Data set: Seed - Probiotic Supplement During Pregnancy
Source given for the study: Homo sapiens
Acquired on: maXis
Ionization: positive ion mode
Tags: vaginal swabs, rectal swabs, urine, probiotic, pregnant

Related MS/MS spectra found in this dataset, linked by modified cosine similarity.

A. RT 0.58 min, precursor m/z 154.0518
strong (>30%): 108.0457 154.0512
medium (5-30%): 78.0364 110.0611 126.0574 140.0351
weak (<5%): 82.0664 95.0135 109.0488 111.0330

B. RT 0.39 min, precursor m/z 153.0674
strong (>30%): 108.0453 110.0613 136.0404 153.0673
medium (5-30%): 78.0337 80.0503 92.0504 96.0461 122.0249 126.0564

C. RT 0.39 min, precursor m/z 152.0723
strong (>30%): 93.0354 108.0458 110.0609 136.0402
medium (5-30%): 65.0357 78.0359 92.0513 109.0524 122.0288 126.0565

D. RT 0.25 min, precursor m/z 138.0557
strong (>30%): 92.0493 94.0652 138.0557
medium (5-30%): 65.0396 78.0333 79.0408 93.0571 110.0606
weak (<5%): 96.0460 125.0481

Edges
C to B: +0.9951, +N -CH
B to A: +0.9844, +O -HN
D to A: +15.9961, +O

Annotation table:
B: Peaks explained: 110.0613 C6H8NO+, 108.0453 C6H6NO+. N1-Methyl-2-pyridone-5-carboxamide, Cn1cc(C(N)=O)ccc1=O; C7H8N2O2, [M+H]+. No standard was run. Class: Pyridines and derivatives.
C: Likely formula C8H9NO2 ([M+H]+, ion C8H10NO2+).
A: Likely formula C7H7NO3 ([M+H]+, ion C7H8NO3+). Class: Pyridines and derivatives.
D: Peaks explained: 110.0606 C6H8NO+, 96.0460 C5H6NO+, 94.0652 C6H8N+, 92.0493 C6H6N+, 78.0333 C5H4N+, 65.0396 C5H5+. The ion is C7H8NO2+.
